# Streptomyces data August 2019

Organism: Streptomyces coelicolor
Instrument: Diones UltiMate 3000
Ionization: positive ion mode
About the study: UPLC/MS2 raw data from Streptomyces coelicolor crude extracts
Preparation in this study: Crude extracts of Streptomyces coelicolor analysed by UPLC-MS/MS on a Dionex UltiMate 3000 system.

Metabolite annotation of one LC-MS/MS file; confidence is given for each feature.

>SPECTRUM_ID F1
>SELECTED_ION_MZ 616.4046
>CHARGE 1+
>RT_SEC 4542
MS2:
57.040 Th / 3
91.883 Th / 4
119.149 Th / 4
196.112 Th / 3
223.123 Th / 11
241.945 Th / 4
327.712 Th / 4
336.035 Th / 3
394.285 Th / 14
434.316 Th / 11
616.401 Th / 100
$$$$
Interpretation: Unknown.

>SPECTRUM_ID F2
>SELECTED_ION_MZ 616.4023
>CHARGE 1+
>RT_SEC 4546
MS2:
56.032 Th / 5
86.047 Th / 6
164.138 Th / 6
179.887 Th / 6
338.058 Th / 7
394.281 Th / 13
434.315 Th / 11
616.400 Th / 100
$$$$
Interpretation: Not annotated.

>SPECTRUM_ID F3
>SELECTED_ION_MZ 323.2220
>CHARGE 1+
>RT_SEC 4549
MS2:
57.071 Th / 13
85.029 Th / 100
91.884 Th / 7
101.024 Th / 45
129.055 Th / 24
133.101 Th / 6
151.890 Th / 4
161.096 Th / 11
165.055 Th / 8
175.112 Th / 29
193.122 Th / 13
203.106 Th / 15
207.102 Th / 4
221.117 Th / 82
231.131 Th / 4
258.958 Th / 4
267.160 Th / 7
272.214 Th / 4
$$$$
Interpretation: Fragments: 221.117 C13H17O3+, 101.024 C4H5O3+, 85.029 C4H5O2+. C19H31O4+; most likely C19H30O4 as [M+H]+. No structure assigned.

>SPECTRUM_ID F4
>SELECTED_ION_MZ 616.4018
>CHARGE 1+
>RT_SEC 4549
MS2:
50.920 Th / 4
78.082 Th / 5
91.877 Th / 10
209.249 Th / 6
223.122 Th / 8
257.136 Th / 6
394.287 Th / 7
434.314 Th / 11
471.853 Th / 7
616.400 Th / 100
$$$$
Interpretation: Unknown.

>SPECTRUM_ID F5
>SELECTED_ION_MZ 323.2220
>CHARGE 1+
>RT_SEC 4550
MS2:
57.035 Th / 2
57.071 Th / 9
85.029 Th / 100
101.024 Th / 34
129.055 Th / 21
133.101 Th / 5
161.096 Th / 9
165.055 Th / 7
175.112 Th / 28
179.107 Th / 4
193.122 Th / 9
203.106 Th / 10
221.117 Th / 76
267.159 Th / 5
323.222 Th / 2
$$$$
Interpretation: Peaks explained: 221.117 C13H17O3+, 101.024 C4H5O3+, 85.029 C4H5O2+. C19H31O4+; most likely C19H30O4 as [M+H]+. No structure assigned.

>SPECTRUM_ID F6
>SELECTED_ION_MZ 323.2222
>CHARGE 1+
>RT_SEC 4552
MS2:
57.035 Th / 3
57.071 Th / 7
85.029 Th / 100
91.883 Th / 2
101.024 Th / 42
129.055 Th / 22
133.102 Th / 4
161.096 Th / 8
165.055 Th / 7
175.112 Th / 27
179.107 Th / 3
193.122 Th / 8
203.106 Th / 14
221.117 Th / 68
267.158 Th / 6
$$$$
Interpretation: C19H31O4+; most likely C19H30O4 as [M+H]+. No structure assigned.

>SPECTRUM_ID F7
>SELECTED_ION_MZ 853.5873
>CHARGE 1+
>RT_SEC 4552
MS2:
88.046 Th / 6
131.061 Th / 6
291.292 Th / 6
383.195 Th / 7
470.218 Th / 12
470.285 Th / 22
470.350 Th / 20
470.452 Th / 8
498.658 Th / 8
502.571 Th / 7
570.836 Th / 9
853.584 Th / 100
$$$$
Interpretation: Unassigned.

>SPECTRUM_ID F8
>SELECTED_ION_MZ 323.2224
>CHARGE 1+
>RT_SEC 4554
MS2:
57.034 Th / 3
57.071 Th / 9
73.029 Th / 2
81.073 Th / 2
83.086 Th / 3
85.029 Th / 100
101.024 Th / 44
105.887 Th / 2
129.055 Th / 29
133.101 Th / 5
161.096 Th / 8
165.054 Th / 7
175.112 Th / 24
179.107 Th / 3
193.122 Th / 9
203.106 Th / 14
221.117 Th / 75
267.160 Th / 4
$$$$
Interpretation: Main product ions: 221.117 C13H17O3+, 129.055 C6H9O3+, 101.024 C4H5O3+, 85.029 C4H5O2+. C19H31O4+; most likely C19H30O4 as [M+H]+. No structure assigned.

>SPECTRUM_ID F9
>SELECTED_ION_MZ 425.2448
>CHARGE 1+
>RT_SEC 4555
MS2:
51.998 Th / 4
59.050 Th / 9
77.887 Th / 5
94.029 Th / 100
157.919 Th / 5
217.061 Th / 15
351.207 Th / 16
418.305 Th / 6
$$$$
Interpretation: The ion is C25H33N2O4+.

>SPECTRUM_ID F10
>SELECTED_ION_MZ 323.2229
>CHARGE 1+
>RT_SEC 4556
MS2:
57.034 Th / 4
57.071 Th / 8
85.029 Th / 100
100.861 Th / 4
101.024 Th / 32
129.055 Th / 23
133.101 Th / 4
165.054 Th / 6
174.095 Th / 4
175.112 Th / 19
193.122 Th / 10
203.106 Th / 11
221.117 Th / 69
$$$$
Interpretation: C19H31O4+; most likely C19H30O4 as [M+H]+. No structure assigned.

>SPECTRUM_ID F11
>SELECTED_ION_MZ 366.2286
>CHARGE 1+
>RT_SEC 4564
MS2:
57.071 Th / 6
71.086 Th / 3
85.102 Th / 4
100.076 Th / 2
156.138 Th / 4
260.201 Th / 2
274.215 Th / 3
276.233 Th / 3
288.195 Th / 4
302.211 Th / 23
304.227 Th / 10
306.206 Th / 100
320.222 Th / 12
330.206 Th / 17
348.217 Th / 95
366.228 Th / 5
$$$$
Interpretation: Fragments: 348.217 C20H30NO4+, 306.206 C18H28NO3+, 302.211 C19H28NO2+. C20H32NO5+; most likely C20H31NO5 as [M+H]+. No structure assigned.

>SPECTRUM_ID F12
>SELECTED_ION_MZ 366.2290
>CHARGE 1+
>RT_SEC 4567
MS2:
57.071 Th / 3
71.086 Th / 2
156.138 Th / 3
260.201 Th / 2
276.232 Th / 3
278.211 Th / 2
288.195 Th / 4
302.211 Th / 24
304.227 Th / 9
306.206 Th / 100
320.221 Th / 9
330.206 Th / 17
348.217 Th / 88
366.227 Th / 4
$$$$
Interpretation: Main product ions: 348.217 C20H30NO4+, 330.206 C20H28NO3+, 306.206 C18H28NO3+, 304.227 C19H30NO2+, 302.211 C19H28NO2+. C20H32NO5+; most likely C20H31NO5 as [M+H]+. No structure assigned.

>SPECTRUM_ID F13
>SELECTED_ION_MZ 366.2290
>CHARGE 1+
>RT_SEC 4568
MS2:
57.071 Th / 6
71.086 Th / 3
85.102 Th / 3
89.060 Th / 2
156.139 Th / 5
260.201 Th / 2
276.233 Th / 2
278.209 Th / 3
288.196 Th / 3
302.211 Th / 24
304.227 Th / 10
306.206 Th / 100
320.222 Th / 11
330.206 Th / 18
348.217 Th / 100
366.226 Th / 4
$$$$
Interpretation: Fragments: 348.217 C20H30NO4+, 320.222 C19H30NO3+, 306.206 C18H28NO3+, 304.227 C19H30NO2+, 302.211 C19H28NO2+, 57.071 C4H9+. C20H32NO5+; most likely C20H31NO5 as [M+H]+. No structure assigned.

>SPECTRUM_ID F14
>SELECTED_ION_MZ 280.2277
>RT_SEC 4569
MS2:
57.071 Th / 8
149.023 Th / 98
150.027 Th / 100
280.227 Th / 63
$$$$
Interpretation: Unknown.

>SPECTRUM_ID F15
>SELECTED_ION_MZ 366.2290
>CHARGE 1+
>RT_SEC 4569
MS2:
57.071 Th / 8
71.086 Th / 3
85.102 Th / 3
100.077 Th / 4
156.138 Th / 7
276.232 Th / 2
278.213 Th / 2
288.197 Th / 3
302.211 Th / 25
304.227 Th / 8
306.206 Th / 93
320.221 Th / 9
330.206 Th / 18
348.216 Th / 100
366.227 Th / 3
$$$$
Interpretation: C20H32NO5+; most likely C20H31NO5 as [M+H]+. No structure assigned.

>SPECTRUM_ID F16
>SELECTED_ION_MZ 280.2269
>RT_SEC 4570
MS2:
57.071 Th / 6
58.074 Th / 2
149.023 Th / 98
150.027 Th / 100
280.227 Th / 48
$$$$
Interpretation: Unknown.

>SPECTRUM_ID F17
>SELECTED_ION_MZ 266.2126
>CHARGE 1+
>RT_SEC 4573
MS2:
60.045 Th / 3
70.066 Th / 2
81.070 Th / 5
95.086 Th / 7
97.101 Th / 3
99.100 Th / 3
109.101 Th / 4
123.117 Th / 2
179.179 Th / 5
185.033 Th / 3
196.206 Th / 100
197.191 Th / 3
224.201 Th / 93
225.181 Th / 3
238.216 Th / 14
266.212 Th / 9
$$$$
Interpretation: The ion is C16H28NO2+.

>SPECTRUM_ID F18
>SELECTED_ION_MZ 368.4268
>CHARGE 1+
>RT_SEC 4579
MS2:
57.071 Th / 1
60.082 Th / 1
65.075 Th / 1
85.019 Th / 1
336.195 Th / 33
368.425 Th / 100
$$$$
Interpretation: No annotation.

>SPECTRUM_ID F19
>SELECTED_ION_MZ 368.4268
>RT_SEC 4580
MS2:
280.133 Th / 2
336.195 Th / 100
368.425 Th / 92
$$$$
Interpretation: Unknown.

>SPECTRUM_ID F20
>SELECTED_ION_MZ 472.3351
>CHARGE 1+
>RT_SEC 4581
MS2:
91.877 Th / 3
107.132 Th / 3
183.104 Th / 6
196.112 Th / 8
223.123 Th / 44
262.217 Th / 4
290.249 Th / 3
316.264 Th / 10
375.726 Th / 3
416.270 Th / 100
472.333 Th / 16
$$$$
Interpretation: Not annotated.

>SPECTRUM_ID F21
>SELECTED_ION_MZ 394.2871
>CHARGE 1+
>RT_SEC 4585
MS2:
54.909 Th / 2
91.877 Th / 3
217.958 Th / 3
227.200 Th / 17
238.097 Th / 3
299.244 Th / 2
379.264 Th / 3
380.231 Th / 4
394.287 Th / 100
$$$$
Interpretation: No annotation.

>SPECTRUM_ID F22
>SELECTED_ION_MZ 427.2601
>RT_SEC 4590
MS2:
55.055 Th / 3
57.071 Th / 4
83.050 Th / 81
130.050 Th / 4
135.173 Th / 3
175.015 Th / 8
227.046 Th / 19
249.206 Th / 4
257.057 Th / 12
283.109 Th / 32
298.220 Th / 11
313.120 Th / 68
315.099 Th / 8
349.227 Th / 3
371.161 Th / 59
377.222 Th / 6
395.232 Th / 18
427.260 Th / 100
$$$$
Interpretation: No annotation.

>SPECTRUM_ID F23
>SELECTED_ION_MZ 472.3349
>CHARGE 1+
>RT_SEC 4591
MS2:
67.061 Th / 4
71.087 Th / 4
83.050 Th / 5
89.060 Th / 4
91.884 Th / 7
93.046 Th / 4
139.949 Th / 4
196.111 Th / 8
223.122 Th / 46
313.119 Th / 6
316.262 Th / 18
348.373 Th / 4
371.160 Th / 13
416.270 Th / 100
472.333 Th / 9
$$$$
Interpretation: Not annotated.

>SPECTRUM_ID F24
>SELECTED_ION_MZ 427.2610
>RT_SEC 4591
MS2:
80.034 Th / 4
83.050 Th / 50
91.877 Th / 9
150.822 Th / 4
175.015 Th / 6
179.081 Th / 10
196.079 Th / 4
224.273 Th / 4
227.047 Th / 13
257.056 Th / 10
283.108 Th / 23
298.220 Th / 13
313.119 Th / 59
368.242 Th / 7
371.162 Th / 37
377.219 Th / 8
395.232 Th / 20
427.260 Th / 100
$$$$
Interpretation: Unknown.

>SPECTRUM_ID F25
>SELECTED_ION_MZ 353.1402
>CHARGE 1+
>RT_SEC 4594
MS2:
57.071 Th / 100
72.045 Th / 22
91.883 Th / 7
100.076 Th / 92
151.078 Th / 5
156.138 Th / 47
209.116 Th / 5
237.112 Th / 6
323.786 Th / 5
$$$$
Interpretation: Unknown.

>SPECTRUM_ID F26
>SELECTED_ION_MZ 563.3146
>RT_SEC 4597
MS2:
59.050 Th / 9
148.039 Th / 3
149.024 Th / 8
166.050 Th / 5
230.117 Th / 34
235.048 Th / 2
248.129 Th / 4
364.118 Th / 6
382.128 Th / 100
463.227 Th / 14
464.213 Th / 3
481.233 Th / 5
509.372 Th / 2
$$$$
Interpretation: Not annotated.

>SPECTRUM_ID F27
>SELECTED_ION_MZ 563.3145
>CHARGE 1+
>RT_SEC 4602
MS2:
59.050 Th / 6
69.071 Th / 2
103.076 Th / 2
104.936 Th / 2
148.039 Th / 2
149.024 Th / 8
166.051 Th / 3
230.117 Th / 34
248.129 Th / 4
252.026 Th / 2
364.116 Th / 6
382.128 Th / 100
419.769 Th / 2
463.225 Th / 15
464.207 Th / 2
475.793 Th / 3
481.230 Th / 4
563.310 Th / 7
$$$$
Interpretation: No confident match or formula.

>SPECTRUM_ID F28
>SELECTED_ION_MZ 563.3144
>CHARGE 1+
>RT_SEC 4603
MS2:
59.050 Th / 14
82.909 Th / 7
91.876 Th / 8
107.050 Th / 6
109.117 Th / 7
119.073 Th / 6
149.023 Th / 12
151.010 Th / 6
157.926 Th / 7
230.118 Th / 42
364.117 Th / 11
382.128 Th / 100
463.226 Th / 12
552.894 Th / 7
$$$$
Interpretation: No confident match or formula.

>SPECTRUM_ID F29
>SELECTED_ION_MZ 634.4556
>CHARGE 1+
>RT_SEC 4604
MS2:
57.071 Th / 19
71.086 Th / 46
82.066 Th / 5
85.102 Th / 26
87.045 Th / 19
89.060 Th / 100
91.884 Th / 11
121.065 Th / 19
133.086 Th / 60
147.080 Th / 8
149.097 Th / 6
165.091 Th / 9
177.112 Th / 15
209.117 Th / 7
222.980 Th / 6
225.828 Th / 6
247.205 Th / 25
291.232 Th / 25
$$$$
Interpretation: Nonoxynol-9, C33H60O10, [M+NH4]+, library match (level 2). SMILES CCCCCCCCCc1ccc(OCCOCCOCCOCCOCCOCCOCCOCCOCCO)cc1. Class: Phenol ethers.
